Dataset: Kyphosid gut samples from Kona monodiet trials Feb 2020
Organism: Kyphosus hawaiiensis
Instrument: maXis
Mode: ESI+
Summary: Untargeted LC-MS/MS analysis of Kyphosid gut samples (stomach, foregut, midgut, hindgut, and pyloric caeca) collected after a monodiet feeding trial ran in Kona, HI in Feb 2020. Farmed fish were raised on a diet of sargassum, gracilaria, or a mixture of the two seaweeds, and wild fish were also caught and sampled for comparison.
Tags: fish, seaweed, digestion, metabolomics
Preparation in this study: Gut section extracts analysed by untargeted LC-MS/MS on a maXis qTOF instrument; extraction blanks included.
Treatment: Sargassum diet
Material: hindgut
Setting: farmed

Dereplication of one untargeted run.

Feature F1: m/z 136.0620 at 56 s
82.0408 4 C3H4N3+ (C2H2N2 lost)
92.0252 17 C4H2N3+ (CH4N2 lost)
94.0410 16 C4H4N3+ (CH2N2 lost)
109.0515 6 C4H5N4+ (HCN lost)
110.0356 21
119.0357 100 C5H3N4+ (NH3 lost)
120.0374 6
136.0616 47 precursor
-> C5H5N5, seen as [M+H]+. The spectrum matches Adenine, Nc1ncnc2[nH]cnc12 (MSI level 2). Regioisomers cannot be ruled out by MS2.

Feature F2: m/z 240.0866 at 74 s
94.0295 47 C5H4NO+
95.0323 7
112.0400 100 C5H6NO2+
113.0422 12
119.0505 6
122.0237 63 C6H4NO2+
136.0758 20 C8H10NO+
140.0348 90 C6H6NO3+
147.0426 7
165.0550 8 C9H9O3+ (C2H5NO2 lost)
-> Ion C11H14NO5+, likely [M+H]+ of C11H13NO5; structure open. Confidence 0.96.

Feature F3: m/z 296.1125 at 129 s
91.0550 28 C7H7+
103.0552 29 C8H7+
130.0655 55 C9H8N+
132.0809 58 C9H10N+
144.0806 44 C10H10N+
162.0910 57 C10H12NO+
190.0857 49
214.0867 60 C13H12NO2+ (CH6O4 lost)
232.0962 33
250.1070 100 C13H16NO4+ (CH2O2 lost)
-> Ion C14H18NO6+, likely [M+H]+ of C14H17NO6; structure open. Class: Carboxylic acids and derivatives. Confidence 0.99.

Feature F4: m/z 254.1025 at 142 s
94.0297 38 C5H4NO+
112.0392 100 C5H6NO2+
113.0424 10
120.0810 39 C8H10N+
122.0235 52 C6H4NO2+
132.0826 9
140.0342 70 C6H6NO3+
141.0383 8
-> Ion C12H16NO5+, likely [M+H]+ of C12H15NO5; structure open. Confidence 0.91.

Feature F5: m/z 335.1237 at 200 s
86.0984 11
118.0665 33
132.0810 27 C9H10N+
144.0808 38 C10H10N+
146.0602 100 C9H8NO+
158.0871 9
170.0615 10
172.1167 14
188.0703 64 C11H10NO2+
217.1382 10
-> Ion C16H19N2O6+, likely [M+H]+ of C16H18N2O6; structure open. Class: Carboxylic acids and derivatives. Confidence 0.98.
Possible structures for C16H18N2O6 [M+H]+ (probability): O=C(O)CCC(NC(Cc1c[nH]c2ccccc12)C(=O)O)C(=O)O 0.15 | O=C(CCC(O)C(=O)O)NC(Cc1c[nH]c2ccccc12)C(=O)O 0.08 | none of these 0.77

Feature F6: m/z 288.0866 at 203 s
79.0553 18 C6H7+
94.0302 8
103.0548 100 C8H7+
104.0583 7
107.0499 42 C7H7O+
112.0401 15 C5H6NO2+
122.0240 25 C6H4NO2+
131.0488 21 C9H7O+
140.0345 45 C6H6NO3+
-> Ion C15H14NO5+, likely [M+H]+ of C15H13NO5; structure open. Confidence 0.92.
Possible structures for C15H13NO5 [M+H]+ (probability): O=C(OC(Cc1ccccc1)C(=O)O)c1cccnc1O (in silico) 0.17 | O=C(O)c1ccc(=O)n(C(Cc2ccccc2)C(=O)O)c1 0.10 | none of these 0.73

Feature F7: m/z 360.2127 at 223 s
86.0971 100 C5H12N+
102.0555 19 C4H8NO2+
120.0814 31 C8H10N+
183.1135 38 C9H15N2O2+
197.1284 29 C10H17N2O2+
201.1232 25 C9H17N2O3+
215.1389 25 C10H19N2O3+
217.1373 16
229.1185 27 C10H17N2O4+
243.1328 24
-> Ion C16H30N3O6+, likely [M+H]+ of C16H29N3O6; structure open. Confidence 0.96.

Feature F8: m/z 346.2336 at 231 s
84.0462 7
86.0976 27 C5H12N+
101.0727 13
120.0813 7 C8H10N+
129.1004 6
136.0780 5
142.1229 22 C8H16NO+
143.1219 10
187.1441 100 C9H19N2O2+
188.1453 13
-> Composition C16H32N3O5+; not identified further. This ion alone may not settle the call. Confidence 0.92.

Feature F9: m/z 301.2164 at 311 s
105.0698 5 C8H9+
119.0861 5 C9H11+
133.1008 100 C10H13+
134.1055 10
145.1015 6 C11H13+
157.0998 6
159.1157 11
171.1146 4
173.1332 13 C13H17+
-> Composition C20H29O2+; not identified further. Class: Prenol lipids. Confidence 1.00.

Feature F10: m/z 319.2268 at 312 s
119.0856 8 C9H11+
133.1017 100 C10H13+
134.1041 13
139.1114 8 C9H15O+
145.1017 18 C11H13+
159.1156 17
163.1123 10 C11H15O+
171.1168 7 C13H15+
173.1321 14 C13H17+
319.2255 20 precursor
-> Composition C20H31O3+; not identified further. Confidence 1.00.

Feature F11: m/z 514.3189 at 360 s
138.0220 15 C3H8NO3S+
156.0322 100 C3H10NO4S+
184.0731 15 C9H12O4+•
269.1702 13
285.1844 13
341.2820 16
379.2995 12
397.3134 29 C24H45O2S+
415.3191 14
496.3127 22
-> Composition C27H48NO6S+; not identified further. Class: Steroids and steroid derivatives. Confidence 0.97.
Possible structures for C27H47NO6S [M+H]+ (probability): CC(CCC(=O)NC(CO)CS(=O)(=O)O)C1CCC2C3CCC4CC(O)CCC4(C)C3CCC12C 0.23 | none of these 0.77

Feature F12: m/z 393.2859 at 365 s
209.1265 7
275.1762 4 C16H23N2O2+
292.2059 11
293.1865 6 C16H25N2O3+
302.1852 13
376.2603 100 C21H34N3O3+ (NH3 lost)
377.2627 31
-> Composition C21H37N4O3+; not identified further. This ion alone may not settle the call. Confidence 0.92.

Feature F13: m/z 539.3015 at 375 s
303.2316 5
441.3331 20
442.3367 4
457.3292 100 C27H46NaO4+ (H2O3S lost)
458.3326 29
459.3438 30
460.3476 8
536.2932 10
537.2957 5
-> Ion C27H48NaO7S+, likely [M+Na]+ of C27H48O7S; structure open. Confidence 0.95.

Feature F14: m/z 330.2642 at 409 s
76.0403 61 C2H6NO2+
83.0864 63 C6H11+
93.0707 40 C7H9+
95.0864 50 C7H11+
97.1020 77 C7H13+
107.0857 69 C8H11+
121.1018 100 C9H13+
135.1171 96 C10H15+
149.1322 47 C11H17+
219.2120 38 C16H27+
-> Ion C18H36NO4+, likely [M+H]+ of C18H35NO4; structure open. Class: Carboxylic acids and derivatives. Confidence 0.99.
Possible structures for C18H35NO4 [M+H]+ (probability): 3-hydroxyhexadecanoyl glycine, CCCCCCCCCCCCCC(O)CC(=O)NCC(=O)O 0.30 | O=C(O)CNC(=O)CCCCCCCCCCCCCCCO (in silico) 0.03 | none of these 0.67

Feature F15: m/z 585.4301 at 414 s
121.1015 30 C9H13+
133.1017 36 C10H13+
145.1013 25 C11H13+
157.1014 28 C12H13+
165.0916 36 C10H13O2+
171.1175 27 C13H15+
173.1331 29 C13H17+
203.1433 42 C14H19O+
221.1536 69 C14H21O2+
585.4287 100 precursor
-> Composition C40H57O3+; not identified further. Class: Prenol lipids. Confidence 1.00.

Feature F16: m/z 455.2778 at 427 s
95.0864 5 C7H11+
98.9852 47 H4O4P+
155.0104 100 C3H8O5P+
173.0199 9
229.0429 11
313.2736 8 C19H37O3+
-> Ion C21H44O8P+, likely [M+H]+ of C21H43O8P; structure open. Class: Glycerophospholipids. Confidence 0.96.

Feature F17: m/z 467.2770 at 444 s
83.0857 5 C6H11+
97.1014 7 C7H13+
98.9845 20 H4O4P+
155.0102 100 C3H8O5P+
239.2363 7
294.3153 13
295.3142 5
313.2749 69 C19H37O3+
314.2767 22
-> Composition C22H44O8P+; not identified further. Class: Glycerophospholipids. Confidence 0.95.

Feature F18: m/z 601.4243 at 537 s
133.1005 10 C10H13+
145.1017 12 C11H13+
147.0809 11 C10H11O+
151.0753 10 C9H11O2+
157.1012 11 C12H13+
159.1165 15 C12H15+
165.0909 59 C10H13O2+
203.1428 22 C14H19O+
221.1535 100 C14H21O2+
222.1570 13
-> Composition C40H57O4+; not identified further. Class: Prenol lipids. Confidence 1.00.

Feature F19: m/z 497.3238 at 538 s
98.9852 26 H4O4P+
155.0101 100 C3H8O5P+
173.0202 12
184.8878 4
229.0439 9
-> Lipid LPG O-18:1 (C24H49O8P, [M+H]+); chains and positions are not fixed. Confidence 0.92.

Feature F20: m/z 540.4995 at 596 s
252.2673 20
264.2690 100 C18H34N+
265.2716 21
282.2784 14
-> Composition C33H66NO4+; not identified further. Class: Sphingolipids. Confidence 1.00.

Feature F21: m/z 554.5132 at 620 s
252.2695 20 C17H34N+
264.2684 100 C18H34N+
265.2708 16
282.2808 11 C18H36NO+
-> Ion C34H68NO4+, likely [M+H]+ of C34H67NO4; structure open. Class: Sphingolipids. Confidence 0.99.
